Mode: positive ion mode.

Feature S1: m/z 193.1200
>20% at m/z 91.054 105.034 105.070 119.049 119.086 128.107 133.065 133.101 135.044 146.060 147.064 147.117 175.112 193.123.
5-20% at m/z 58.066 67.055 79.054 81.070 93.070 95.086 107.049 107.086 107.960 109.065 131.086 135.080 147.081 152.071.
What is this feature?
The ion is C12H17O2+. Retention 4.2 min.
Peak assignments: 67.055 = C5H7+ loss of C7H10O2; 79.054 = C6H7+ loss of C6H10O2; 81.070 = C6H9+ loss of C6H8O2; 91.054 = C7H7+ loss of C5H10O2; 93.070 = C7H9+ loss of C5H8O2; 95.086 = C7H11+ loss of C5H6O2; 105.034 = C7H5O+ loss of C5H12O; 105.070 = C8H9+ loss of C4H8O2; 107.049 = C7H7O+ loss of C5H10O; 107.086 = C8H11+ loss of C4H6O2; 109.065 = C7H9O+ loss of C5H8O; 119.049 = C8H7O+ loss of C4H10O; 119.086 = C9H11+ loss of C3H6O2; 131.086 = C10H11+ loss of C2H6O2; 133.065 = C9H9O+ loss of C3H8O; 133.101 = C10H13+ loss of C2H4O2; 135.044 = C8H7O2+ loss of C4H10; 135.080 = C9H11O+ loss of C3H6O; 147.081 = C10H11O+ loss of C2H6O; 147.117 = C11H15+ loss of CH2O2; 175.112 = C12H15O+ loss of H2O; 193.123 = C12H17O2+ precursor

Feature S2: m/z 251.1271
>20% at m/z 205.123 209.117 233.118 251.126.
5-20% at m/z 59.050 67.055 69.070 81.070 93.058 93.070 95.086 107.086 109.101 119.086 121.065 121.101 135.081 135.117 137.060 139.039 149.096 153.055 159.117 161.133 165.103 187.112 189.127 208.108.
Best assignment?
C14H19O4+; most likely C14H18O4 as [M+H]+. No structure assigned. Retention 4.2 min.
Peak assignments: 59.050 = C3H7O+ loss of C11H12O3; 67.055 = C5H7+ loss of C9H12O4; 69.070 = C5H9+ loss of C9H10O4; 81.070 = C6H9+ loss of C8H10O4; 93.070 = C7H9+ loss of C7H10O4; 95.086 = C7H11+ loss of C7H8O4; 107.086 = C8H11+ loss of C6H8O4; 109.101 = C8H13+ loss of C6H6O4; 119.086 = C9H11+ loss of C5H8O4; 121.065 = C8H9O+ loss of C6H10O3; 121.101 = C9H13+ loss of C5H6O4; 135.081 = C9H11O+ loss of C5H8O3; 135.117 = C10H15+ loss of C4H4O4; 137.060 = C8H9O2+ loss of C6H10O2; 139.039 = C7H7O3+ loss of C7H12O; 149.096 = C10H13O+ loss of C4H6O3; 153.055 = C8H9O3+ loss of C6H10O; 159.117 = C12H15+ loss of C2H4O4; 161.133 = C12H17+ loss of C2H2O4; 187.112 = C13H15O+ loss of CH2O2 + H2O; 189.127 = C13H17O+ loss of CH2O3; 205.123 = C13H17O2+ loss of CH2O2; 209.117 = C12H17O3+ loss of C2H2O; 233.118 = C14H17O3+ loss of H2O; 251.126 = C14H19O4+ precursor
Structure candidates for C14H18O4 [M+H]+, most likely first: CC1=C(C)C2(C)OC1(C)C1(C)C(=O)OC(=O)C21C: 6%; orobanchol ABC-rings, CC1(C)CCCC2=C1C1OC(=O)C(=CO)C1C2O: 4%; other: 90%

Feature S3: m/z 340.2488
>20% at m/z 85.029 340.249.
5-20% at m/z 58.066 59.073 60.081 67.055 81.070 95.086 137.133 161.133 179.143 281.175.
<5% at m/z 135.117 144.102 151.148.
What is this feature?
Level 3: CAR 12:2 | C19H33NO4 | [M+H]+. Double-bond position and branching are not determined. Retention 4.1 min.
Peak assignments: 58.066 = C3H8N+; 60.081 = C3H10N+; 67.055 = C5H7+; 81.070 = C6H9+; 85.029 = C4H5O2+; 95.086 = C7H11+; 135.117 = C10H15+; 137.133 = C10H17+; 161.133 = C12H17+ loss of C7H17NO4; 179.143 = C12H19O+ loss of C7H15NO3; 281.175 = C16H25O4+ loss of C3H9N; 340.249 = C19H34NO4+ precursor

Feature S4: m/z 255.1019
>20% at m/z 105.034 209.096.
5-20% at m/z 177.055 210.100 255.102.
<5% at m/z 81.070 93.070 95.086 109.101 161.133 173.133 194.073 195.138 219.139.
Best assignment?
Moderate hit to Ketoprofen, CC(C(=O)O)c1cccc(C(=O)c2ccccc2)c1; C16H14O3 as [M+H]+. The formula is firmer than the structure. (Benzenoids / Benzene and substituted derivatives). Retention 4.2 min.
Peak assignments: 105.034 = C7H5O+ loss of C9H10O2; 177.055 = C10H9O3+ loss of C6H6; 209.096 = C15H13O+ loss of CH2O2; 255.102 = C16H15O3+ precursor

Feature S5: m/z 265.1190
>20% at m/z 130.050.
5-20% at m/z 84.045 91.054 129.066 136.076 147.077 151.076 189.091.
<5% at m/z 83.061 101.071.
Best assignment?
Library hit: Phenylacetylglutamine; C13H16N2O4; [M+H]+; O=C(N)CCC(NC(=O)Cc1ccccc1)C(=O)O. Belongs to Carboxylic acids and derivatives. Retention 4.2 min.
Peak assignments: 83.061 = C4H7N2+ loss of C9H10O4; 84.045 = C4H6NO+ loss of C9H11NO3; 91.054 = C7H7+ benzyl/tropylium; 101.071 = C4H9N2O+ loss of C9H8O3; 129.066 = C5H9N2O2+ loss of C8H8O2; 130.050 = C5H8NO3+ from *C(CCC(N)=O)C(=O)O; 136.076 = C8H10NO+ from *NC(=O)Cc1ccccc1; 147.077 = C5H11N2O3+ from *NC(CCC(N)=O)C(=O)O

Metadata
Source: Homo sapiens
MS platform: Q Exactive
Preparation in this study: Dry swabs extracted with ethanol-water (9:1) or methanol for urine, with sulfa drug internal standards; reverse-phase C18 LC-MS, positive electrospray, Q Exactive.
Extract: methanol
Material: urine
Clinical group: healthy
Method: C18 positive ESI, Q Exactive
Title: Amerindians UrbanizationGradient
